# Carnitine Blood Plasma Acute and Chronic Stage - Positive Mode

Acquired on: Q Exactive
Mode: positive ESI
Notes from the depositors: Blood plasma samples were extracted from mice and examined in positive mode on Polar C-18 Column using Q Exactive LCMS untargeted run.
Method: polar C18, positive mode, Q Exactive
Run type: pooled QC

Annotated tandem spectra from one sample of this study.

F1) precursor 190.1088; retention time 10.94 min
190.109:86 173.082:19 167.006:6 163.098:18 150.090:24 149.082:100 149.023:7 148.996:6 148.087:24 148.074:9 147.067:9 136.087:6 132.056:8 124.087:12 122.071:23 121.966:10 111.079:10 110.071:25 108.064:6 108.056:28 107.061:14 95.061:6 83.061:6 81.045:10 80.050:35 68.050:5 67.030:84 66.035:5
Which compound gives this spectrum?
Composition C9H12N5+; not identified further. (p = 0.99).
Peaks:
190.109 = C9H12N5+ (precursor)
173.082 = C9H9N4+ loss of NH3
163.098 = C8H11N4+ loss of HCN
150.090 = C7H10N4+•
149.082 = C7H9N4+ loss of C2H3N
148.087 = C8H10N3+ loss of CH2N2
147.067 = C7H7N4+ loss of C2H5N
136.087 = C7H10N3+ loss of C2H2N2
132.056 = C7H6N3+ loss of C2H6N2
124.087 = C6H10N3+ loss of C3H2N2
122.071 = C6H8N3+ loss of C3H4N2
110.071 = C5H8N3+ loss of C4H4N2
108.056 = C5H6N3+ loss of C4H6N2
107.061 = C6H7N2+ loss of C3H5N3
95.061 = C5H7N2+ loss of C4H5N3
83.061 = C4H7N2+
81.045 = C4H5N2+
80.050 = C5H6N+
68.050 = C4H6N+
67.030 = C3H3N2+
66.035 = C4H4N+

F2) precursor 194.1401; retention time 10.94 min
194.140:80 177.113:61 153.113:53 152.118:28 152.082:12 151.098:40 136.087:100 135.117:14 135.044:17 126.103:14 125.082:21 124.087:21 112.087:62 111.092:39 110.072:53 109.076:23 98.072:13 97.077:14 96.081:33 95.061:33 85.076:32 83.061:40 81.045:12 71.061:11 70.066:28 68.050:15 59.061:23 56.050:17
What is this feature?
Composition C9H16N5+; not identified further. (p = 1.00).
Peaks:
194.140 = C9H16N5+ (precursor)
153.113 = C7H13N4+ loss of C2H3N
152.118 = C8H14N3+ loss of CH2N2
151.098 = C7H11N4+ loss of C2H5N
136.087 = C7H10N3+ loss of C2H6N2
126.103 = C6H12N3+ loss of C3H4N2
125.082 = C5H9N4+ loss of C4H7N
124.087 = C6H10N3+ loss of C3H6N2
112.087 = C5H10N3+ loss of C4H6N2
111.092 = C6H11N2+ loss of C3H5N3
110.072 = C5H8N3+ loss of C4H8N2
109.076 = C6H9N2+ loss of C3H7N3
98.072 = C4H8N3+ loss of C5H8N2
97.077 = C5H9N2+ loss of C4H7N3
96.081 = C6H10N+ loss of C3H6N4
95.061 = C5H7N2+ loss of C4H9N3
85.076 = C4H9N2+
83.061 = C4H7N2+
81.045 = C4H5N2+
71.061 = C3H7N2+
70.066 = C4H8N+
68.050 = C4H6N+
59.061 = C2H7N2+
56.050 = C3H6N+

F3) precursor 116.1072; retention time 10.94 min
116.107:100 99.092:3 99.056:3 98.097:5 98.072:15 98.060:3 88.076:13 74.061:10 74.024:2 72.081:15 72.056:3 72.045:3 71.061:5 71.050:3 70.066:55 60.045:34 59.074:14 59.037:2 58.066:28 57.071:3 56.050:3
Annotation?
Composition C6H14NO+; not identified further. (p = 1.00).
Peaks:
116.107 = C6H14NO+ (precursor)
98.097 = C6H12N+ loss of H2O
88.076 = C4H10NO+ loss of C2H4
74.061 = C3H8NO+ loss of C3H6
72.081 = C4H10N+ loss of C2H4O
72.045 = C3H6NO+ loss of C3H8
71.050 = C4H7O+ loss of C2H7N
70.066 = C4H8N+ loss of C2H6O
60.045 = C2H6NO+ loss of C4H8
58.066 = C3H8N+ loss of C3H6O
57.071 = C4H9+ loss of C2H5NO
56.050 = C3H6N+ loss of C3H8O

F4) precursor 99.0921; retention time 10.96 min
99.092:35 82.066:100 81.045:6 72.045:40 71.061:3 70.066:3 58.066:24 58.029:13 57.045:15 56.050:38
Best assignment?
Composition C5H11N2+; not identified further. (p = 0.99).
Peaks:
99.092 = C5H11N2+ (precursor)
82.066 = C5H8N+ loss of NH3
58.066 = C3H8N+ loss of C2H3N
57.045 = C2H5N2+ loss of C3H6
56.050 = C3H6N+ loss of C2H5N

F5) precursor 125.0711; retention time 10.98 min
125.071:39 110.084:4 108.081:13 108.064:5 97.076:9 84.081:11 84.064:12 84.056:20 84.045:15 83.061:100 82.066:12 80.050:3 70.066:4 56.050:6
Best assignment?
Composition C6H9N2O+; not identified further. (p = 0.98).
Peaks:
125.071 = C6H9N2O+ (precursor)
97.076 = C5H9N2+ loss of CO
84.045 = C4H6NO+ loss of C2H3N
83.061 = C4H7N2+ loss of C2H2O
82.066 = C5H8N+ loss of HNCO
70.066 = C4H8N+ loss of C2HNO
56.050 = C3H6N+ loss of C3H3NO
